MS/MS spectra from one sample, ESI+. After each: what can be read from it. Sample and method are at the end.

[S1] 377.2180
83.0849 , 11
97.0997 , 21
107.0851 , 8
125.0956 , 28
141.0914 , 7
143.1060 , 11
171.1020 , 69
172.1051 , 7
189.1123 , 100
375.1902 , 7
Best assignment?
Composition C18H33O8+; not identified further. Likely class: Fatty Acyls. Confidence 1.00. tR 181 s.
Annotated peaks: 83.0849 C6H11+; 107.0851 C8H11+; 125.0956 C8H13O+; 141.0914 C8H13O2+; 143.1060 C8H15O2+; 171.1020 C9H15O3+; 189.1123 C9H17O4+ (loss of C9H16O4)

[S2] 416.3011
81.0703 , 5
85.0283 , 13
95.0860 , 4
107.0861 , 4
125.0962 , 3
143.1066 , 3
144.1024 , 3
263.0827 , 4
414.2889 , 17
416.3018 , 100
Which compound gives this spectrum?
[M+H]+ of CAR 15:1;O2, C22H41NO6 (rule-based lipid annotation). Only the carbons, unsaturation and extra oxygens of the chain are known. tR 181 s.
Annotated peaks: 81.0703 C6H9+; 85.0283 C4H5O2+; 95.0860 C7H11+; 107.0861 C8H11+; 125.0962 C8H13O+; 143.1066 C8H15O2+; 144.1024 C7H14NO2+; 416.3018 precursor

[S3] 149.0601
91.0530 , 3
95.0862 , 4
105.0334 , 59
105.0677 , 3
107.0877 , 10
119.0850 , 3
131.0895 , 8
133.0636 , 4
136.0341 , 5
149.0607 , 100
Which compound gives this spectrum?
Likely formula C9H8O2 ([M+H]+, ion C9H9O2+). Confidence 0.94. tR 185 s.
Candidates for C9H8O2 [M+H]+, with the chance of each: Cinnamic acid, O=C(O)C=Cc1ccccc1: 0.39; Vinyl benzoate, C=COC(=O)c1ccccc1: 0.16; other: 0.45
Annotated peaks: 105.0334 C7H5O+ (loss of C2H4O); 149.0607 precursor

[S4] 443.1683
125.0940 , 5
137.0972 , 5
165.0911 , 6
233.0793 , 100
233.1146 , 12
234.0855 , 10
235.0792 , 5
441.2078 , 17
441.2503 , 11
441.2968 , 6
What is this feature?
Composition C22H28NaO8+; not identified further. Confidence 0.93. tR 189 s.
Annotated peaks: 125.0940 C6H14NaO+; 165.0911 C10H13O2+; 233.0793 C11H14NaO4+; 233.1146 C12H18NaO3+; 235.0792 C7H16NaO7+

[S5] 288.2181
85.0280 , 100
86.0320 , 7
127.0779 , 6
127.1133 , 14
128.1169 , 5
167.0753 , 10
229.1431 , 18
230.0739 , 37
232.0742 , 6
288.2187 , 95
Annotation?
Composition C15H30NO4+; not identified further. Likely class: Fatty Acyls. Confidence 0.99. tR 192 s.
Annotated peaks: 85.0280 C4H5O2+; 229.1431 C12H21O4+ (loss of C3H9N); 288.2187 precursor

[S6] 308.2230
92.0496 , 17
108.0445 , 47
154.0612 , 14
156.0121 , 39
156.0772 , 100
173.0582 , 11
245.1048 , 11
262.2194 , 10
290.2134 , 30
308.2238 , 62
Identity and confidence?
Likely formula C18H29NO3 ([M+H]+, ion C18H30NO3+). Confidence 0.93. tR 192 s.
Annotated peaks: 92.0496 C6H6N+; 108.0445 C6H6NO+; 308.2238 precursor

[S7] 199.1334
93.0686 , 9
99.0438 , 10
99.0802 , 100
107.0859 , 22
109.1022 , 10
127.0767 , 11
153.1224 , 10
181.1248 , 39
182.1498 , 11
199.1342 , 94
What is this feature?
Composition C11H19O3+; not identified further. Confidence 0.98. tR 194 s.
Candidates for C11H18O3 [M+H]+, with the chance of each: 3-(3-methyloxiran-2-yl)-1,4-dioxaspiro[4.5]decane, CC1OC1C1COC2(CCCCC2)O1: 0.18; Alkyldihydropyrone B, CCCCCC1CC(O)=C(C)C(=O)O1: 0.08; 5-hydroxy-3,4-dimethyl-5-pentylfuran-2-one, CCCCCC1(O)OC(=O)C(C)=C1C: 0.06; other: 0.68
Annotated peaks: 99.0438 C5H7O2+ (loss of C6H12O); 99.0802 C6H11O+ (loss of C5H8O2); 107.0859 C8H11+ (loss of C3H8O3); 199.1342 precursor

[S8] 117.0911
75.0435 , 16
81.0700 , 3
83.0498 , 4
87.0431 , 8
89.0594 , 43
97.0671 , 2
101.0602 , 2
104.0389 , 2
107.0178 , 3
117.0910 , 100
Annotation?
Likely formula C6H12O2 ([M+H]+, ion C6H13O2+). Likely class: Fatty Acyls. Confidence 0.98. tR 195 s.
Candidates for C6H12O2 [M+H]+, with the chance of each: hexanoate, CCCCCC(=O)O: 0.37; 4-Methylvaleric acid, CC(C)CCC(=O)O: 0.07; 2-Methylvaleric Acid, CCCC(C)C(=O)O: 0.04; 2,2-dimethylbutyric acid, CCC(C)(C)C(=O)O: 0.03; 2-ethylbutyric acid, CCC(CC)C(=O)O: 0.03; other: 0.46
Annotated peaks: 75.0435 C3H7O2+ (loss of C3H6); 81.0700 C6H9+ (loss of 2 H2O); 83.0498 C5H7O+ (loss of CH6O); 87.0431 C4H7O2+ (loss of C2H6); 89.0594 C4H9O2+ (loss of C2H4); 101.0602 C5H9O2+ (loss of CH4); 117.0910 precursor

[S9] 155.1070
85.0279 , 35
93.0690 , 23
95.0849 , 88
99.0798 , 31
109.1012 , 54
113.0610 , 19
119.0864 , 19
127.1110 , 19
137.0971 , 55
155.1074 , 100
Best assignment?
Likely formula C9H14O2 ([M+H]+, ion C9H15O2+). Confidence 0.91. tR 201 s.
Candidates for C9H14O2 [M+H]+, with the chance of each: 5-pent-1-enyloxolan-2-one, CCCC=CC1CCC(=O)O1: 0.07; 5-(3-methylbut-1-enyl)oxolan-2-one, CC(C)C=CC1CCC(=O)O1: 0.04; other: 0.89
Annotated peaks: 85.0279 C4H5O2+ (loss of C5H10); 93.0690 C7H9+ (loss of C2H6O2); 95.0849 C7H11+ (loss of C2H4O2); 99.0798 C6H11O+ (loss of C3H4O); 109.1012 C8H13+ (loss of CH2O2); 119.0864 C9H11+ (loss of 2 H2O); 127.1110 C8H15O+ (loss of CO); 137.0971 C9H13O+ (loss of H2O); 155.1074 precursor

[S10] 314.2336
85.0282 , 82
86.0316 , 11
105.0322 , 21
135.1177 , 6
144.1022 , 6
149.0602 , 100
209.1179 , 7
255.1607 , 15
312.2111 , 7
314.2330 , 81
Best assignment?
[M+H]+ of CAR 10:1, C17H31NO4 (rule-based lipid annotation). Double-bond position and branching are not determined. tR 205 s.
Annotated peaks: 85.0282 C4H5O2+; 135.1177 C10H15+ (loss of C7H17NO4); 144.1022 C7H14NO2+ (loss of C10H18O2); 149.0602 C9H9O2+ (loss of C8H23NO2); 314.2330 precursor

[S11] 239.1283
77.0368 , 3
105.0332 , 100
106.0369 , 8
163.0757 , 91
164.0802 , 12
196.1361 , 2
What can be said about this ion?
Likely formula C13H18O4 ([M+H]+, ion C13H19O4+). Likely class: Benzene and substituted derivatives. Confidence 0.99. tR 207 s.
Candidates for C13H18O4 [M+H]+, with the chance of each: 1-(2-hydroxypropoxy)propan-2-yl benzoate, CC(O)COCC(C)OC(=O)c1ccccc1: 0.30; 3-(3-hydroxypropoxy)propyl benzoate, O=C(OCCCOCCCO)c1ccccc1: 0.12; 2-(2-hydroxypropoxy)propyl benzoate, CC(O)COC(C)COC(=O)c1ccccc1: 0.06; 1-(1-hydroxypropan-2-yloxy)propan-2-yl benzoate, CC(CO)OCC(C)OC(=O)c1ccccc1: 0.06; 2-(1-hydroxypropan-2-yloxy)propyl benzoate, CC(CO)OC(C)COC(=O)c1ccccc1: 0.03; other: 0.43
Annotated peaks: 105.0332 C7H5O+ (loss of C6H14O3); 163.0757 C10H11O2+ (loss of C3H8O2)

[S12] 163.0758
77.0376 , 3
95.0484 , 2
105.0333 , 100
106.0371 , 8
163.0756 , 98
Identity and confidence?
Composition C10H11O2+; not identified further. May be an in-source fragment. Confidence 1.00. tR 207 s.
Annotated peaks: 105.0333 C7H5O+ (loss of C3H6O); 163.0756 precursor

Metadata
Species: Homo sapiens
Acquired on: maXis
Study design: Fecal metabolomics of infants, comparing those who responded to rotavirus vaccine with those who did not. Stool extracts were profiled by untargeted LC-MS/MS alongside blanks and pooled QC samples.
Treatment: antibiotic use: <1 month
Extract: 90% ethanol
Cesarean delivery: No
Clinical group: rotavirus vaccine responder
Material: stool
Data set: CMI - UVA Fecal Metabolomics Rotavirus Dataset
